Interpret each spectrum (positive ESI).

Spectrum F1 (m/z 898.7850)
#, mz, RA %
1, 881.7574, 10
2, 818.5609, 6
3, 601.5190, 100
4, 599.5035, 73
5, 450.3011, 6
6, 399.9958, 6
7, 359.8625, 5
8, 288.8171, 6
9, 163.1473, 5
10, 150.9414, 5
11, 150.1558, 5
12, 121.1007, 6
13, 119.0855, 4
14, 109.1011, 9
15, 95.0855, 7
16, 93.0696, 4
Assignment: [M+NH4]+ of TG 54:5, C57H100O6 (rule-based lipid annotation). Retention 17.4 min.
Peaks:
m/z 93.0696 C7H9+
m/z 95.0855 C7H11+
m/z 109.1011 C8H13+
m/z 119.0855 C9H11+
m/z 121.1007 C9H13+
m/z 163.1473 C12H19+
m/z 450.3011 C29H40NO3+
m/z 599.5035 C39H67O4+
m/z 601.5190 C39H69O4+
m/z 881.7574 C57H101O6+ (loss of NH3)

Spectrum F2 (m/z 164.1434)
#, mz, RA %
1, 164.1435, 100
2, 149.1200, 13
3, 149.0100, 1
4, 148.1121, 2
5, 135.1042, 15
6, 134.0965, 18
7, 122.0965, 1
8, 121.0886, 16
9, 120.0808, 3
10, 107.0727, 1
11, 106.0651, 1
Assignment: Ion C11H18N+, likely [M+H]+ of C11H17N; structure open. Class: Pyridines and derivatives. (p = 0.97). Retention 17.4 min.
Peaks:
m/z 106.0651 C7H8N+ (loss of C4H10)
m/z 120.0808 C8H10N+ (loss of C3H8)
m/z 121.0886 C8H11N+•
m/z 122.0965 C8H12N+ (loss of C3H6)
m/z 134.0965 C9H12N+ (loss of C2H6)
m/z 135.1042 C9H13N+•
m/z 148.1121 C10H14N+ (loss of CH4)
m/z 149.1200 C10H15N+•
m/z 164.1435 C11H18N+ precursor

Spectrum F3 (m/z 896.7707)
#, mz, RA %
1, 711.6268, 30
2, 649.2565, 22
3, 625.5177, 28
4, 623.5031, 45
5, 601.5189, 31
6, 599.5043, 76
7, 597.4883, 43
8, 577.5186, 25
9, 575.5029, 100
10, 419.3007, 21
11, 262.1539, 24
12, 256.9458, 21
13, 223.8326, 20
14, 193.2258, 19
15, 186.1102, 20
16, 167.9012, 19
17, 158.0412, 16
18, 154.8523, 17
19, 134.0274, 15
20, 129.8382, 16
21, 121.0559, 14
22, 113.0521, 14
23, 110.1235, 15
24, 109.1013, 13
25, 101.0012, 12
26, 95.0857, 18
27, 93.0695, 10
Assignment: Lipid: TG 54:6 (C57H98O6, [M+NH4]+). Only the total of carbons and double bonds is known. Retention 17.4 min.
Peaks:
m/z 93.0695 C7H9+
m/z 95.0857 C7H11+
m/z 109.1013 C8H13+
m/z 575.5029 C37H67O4+
m/z 577.5186 C37H69O4+
m/z 597.4883 C39H65O4+
m/z 599.5043 C39H67O4+
m/z 601.5189 C39H69O4+
m/z 623.5031 C41H67O4+
m/z 625.5177 C41H69O4+
m/z 711.6268 C47H83O4+ (loss of C10H19NO2)

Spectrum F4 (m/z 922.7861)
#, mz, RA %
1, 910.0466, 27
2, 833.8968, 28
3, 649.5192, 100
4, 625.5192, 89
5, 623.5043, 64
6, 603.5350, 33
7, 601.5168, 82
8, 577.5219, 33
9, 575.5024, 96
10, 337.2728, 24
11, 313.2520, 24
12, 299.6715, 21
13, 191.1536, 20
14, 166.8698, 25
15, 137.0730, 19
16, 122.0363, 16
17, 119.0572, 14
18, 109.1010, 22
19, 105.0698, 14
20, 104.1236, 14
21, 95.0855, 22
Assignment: Composition C59H104NO6+; not identified further. Class: Glycerolipids. (p = 1.00). Retention 17.4 min.
Peaks:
m/z 95.0855 C7H11+
m/z 105.0698 C8H9+
m/z 109.1010 C8H13+
m/z 122.0363 C7H6O2+•
m/z 313.2520 C22H33O+
m/z 337.2728 C21H37O3+
m/z 575.5024 C37H67O4+
m/z 577.5219 C40H67NO+•
m/z 601.5168 C39H69O4+
m/z 603.5350 C39H71O4+
m/z 623.5043 C41H67O4+
m/z 625.5192 C41H69O4+
m/z 649.5192 C43H69O4+

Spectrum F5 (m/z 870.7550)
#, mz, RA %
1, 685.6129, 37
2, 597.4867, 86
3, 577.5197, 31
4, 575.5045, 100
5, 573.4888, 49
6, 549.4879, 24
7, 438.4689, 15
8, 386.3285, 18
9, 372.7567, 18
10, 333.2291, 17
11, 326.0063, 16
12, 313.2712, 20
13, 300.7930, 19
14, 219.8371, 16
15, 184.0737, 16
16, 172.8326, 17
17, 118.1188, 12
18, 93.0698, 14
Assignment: triacylglycerol; TG 52:5; C55H96O6; [M+NH4]+. Retention 17.5 min.
Peaks:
m/z 93.0698 C7H9+
m/z 333.2291 C20H31NO3+•
m/z 549.4879 C35H65O4+
m/z 577.5197 C37H69O4+
m/z 597.4867 C39H65O4+
m/z 685.6129 C45H81O4+ (loss of C10H19NO2)

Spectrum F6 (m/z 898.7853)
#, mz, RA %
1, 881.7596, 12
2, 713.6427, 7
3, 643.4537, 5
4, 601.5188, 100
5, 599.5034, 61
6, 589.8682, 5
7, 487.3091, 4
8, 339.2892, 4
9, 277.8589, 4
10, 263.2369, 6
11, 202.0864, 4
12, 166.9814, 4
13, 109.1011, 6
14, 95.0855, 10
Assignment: Level 3: TG 54:5 | C57H100O6 | [M+NH4]+. Only the total of carbons and double bonds is known. Retention 17.5 min.
Peaks:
m/z 95.0855 C7H11+
m/z 109.1011 C8H13+
m/z 202.0864 C12H12NO2+
m/z 263.2369 C18H31O+
m/z 339.2892 C21H39O3+
m/z 599.5034 C39H67O4+
m/z 601.5188 C39H69O4+
m/z 713.6427 C47H85O4+ (loss of C10H19NO2)
m/z 881.7596 C57H101O6+ (loss of NH3)

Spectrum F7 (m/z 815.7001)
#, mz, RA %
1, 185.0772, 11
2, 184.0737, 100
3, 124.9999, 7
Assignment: Fragments are those of a sphingomyelin. Mass fits SM 42:1;O2, C47H95N2O6P, as [M+H]+. Retention 17.5 min.
Peaks:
m/z 124.9999 C2H6O4P+
m/z 184.0737 C5H15NO4P+

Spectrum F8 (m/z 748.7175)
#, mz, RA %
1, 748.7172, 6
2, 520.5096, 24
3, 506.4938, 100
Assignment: Composition C48H94NO4+; not identified further. Class: Fatty Acyls. (p = 0.96). Retention 17.6 min.
Peaks:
m/z 506.4938 C33H64NO2+
m/z 520.5096 C34H66NO2+
m/z 748.7172 C48H94NO4+ precursor

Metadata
Mass spectrometer: Orbitrap Fusion Lumos
Run details: run type: blank; method: C18 reverse phase, positive ESI, Orbitrap Fusion Lumos
Title: Bile salt hydrolase Inhibitor (GR-7) and Cholic acid (CA)/Deoxycholic Acid (DCA) treated Bifidobacterium Samples
